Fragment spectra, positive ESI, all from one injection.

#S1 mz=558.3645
- 99.081: 215 <C6H11O+>
- 101.060: 1000 <C5H9O2+>
- 113.060: 324 <C6H9O2+>
- 151.112: 201 <C10H15O+>
- 195.138: 494 <C12H19O2+>
- 199.133: 200 <C11H19O3+>
- 235.154: 154 <C11H23O5+>
- 261.185: 656 <C17H25O2+>
- 279.196: 161 <C17H27O3+>
- 289.180: 654 <C18H25O3+>
- 307.190: 286 <C18H27O4+>
- 423.275: 267 <C24H39O6+>
- 523.328: 407 <C29H47O8+ (H2O + NH3 lost)>
- 541.338: 649 <C29H49O9+ (NH3 lost)>
Best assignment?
Ion C29H52NO9+, likely [M+NH4]+ of C29H48O9; structure open. Confidence 0.94. Eluted at 10.6 min.

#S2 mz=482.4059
- 83.086: 36
- 85.101: 331 <C6H13+>
- 89.060: 1000
- 97.101: 40
- 99.117: 42 <C7H15+>
- 111.117: 46 <C8H15+>
- 133.086: 733
- 177.113: 231
- 195.123: 37
- 239.149: 44 <C10H23O6+>
- 283.175: 341 <C12H27O7+>
- 315.289: 32
- 447.349: 45
- 465.380: 348 <C25H53O7+ (NH3 lost)>
Best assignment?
Ion C25H56NO7+, likely [M+NH4]+ of C25H52O7; structure open. Class: Organooxygen compounds. Confidence 0.99. Eluted at 10.8 min.
Chance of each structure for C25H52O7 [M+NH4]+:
0.30 CCCCCCCCCCCCCOCCOCCOCCOCCOCCOCCO
0.09 CC(C)CCCCCCCCCCOCCOCCOCCOCCOCCOCCO
0.61 something else

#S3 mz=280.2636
- 81.070: 970 <C6H9+>
- 83.086: 529 <C6H11+>
- 93.070: 260 <C7H9+>
- 95.086: 1000 <C7H11+>
- 97.101: 390 <C7H13+>
- 109.101: 723 <C8H13+>
- 119.086: 258 <C9H11+>
- 121.101: 309 <C9H13+>
- 123.117: 338 <C9H15+>
- 133.101: 379 <C10H13+>
- 147.117: 277 <C11H15+>
- 245.227: 666 <C18H29+ (H2O + NH3 lost)>
- 263.237: 566 <C18H31O+ (NH3 lost)>
- 280.263: 388 <precursor>
Annotation?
The ion is C18H34NO+. Class: Fatty Acyls. Confidence 0.99. Eluted at 10.8 min.

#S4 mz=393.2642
- 83.049: 887 <C5H7O+>
- 95.086: 634 <C7H11+>
- 123.081: 653 <C8H11O+>
- 191.107: 593 <C12H15O2+>
- 207.175: 451 <C14H23O+>
- 233.154: 902 <C15H21O2+>
- 251.164: 506 <C15H23O3+>
- 317.211: 393 <C20H29O3+ (C3H8O2 lost)>
- 329.248: 421 <C22H33O2+ (CH2O2 + H2O lost)>
- 335.222: 1000 <C20H31O4+ (C3H6O lost)>
- 339.232: 388 <C23H31O2+ (3 H2O lost)>
- 347.259: 882 <C22H35O3+ (CH2O2 lost)>
- 357.243: 474 <C23H33O3+ (2 H2O lost)>
- 375.253: 754 <C23H35O4+ (H2O lost)>
Which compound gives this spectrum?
The ion is C23H37O5+. Confidence 1.00. Eluted at 10.7 min.

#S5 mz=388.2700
- 81.070: 54 <C6H9+>
- 99.081: 102 <C6H11O+>
- 185.117: 1000 <C10H17O3+>
- 339.217: 61 <C19H31O5+ (CH7NO lost)>
What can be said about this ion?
The ion is C20H38NO6+. Confidence 0.95. Eluted at 10.7 min.

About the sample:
Source given for the study: environmental samples
MS platform: Q Exactive
Material: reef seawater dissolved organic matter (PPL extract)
Setting: coral reef, Moorea
Extract: solid-phase extraction (PPL)
Title: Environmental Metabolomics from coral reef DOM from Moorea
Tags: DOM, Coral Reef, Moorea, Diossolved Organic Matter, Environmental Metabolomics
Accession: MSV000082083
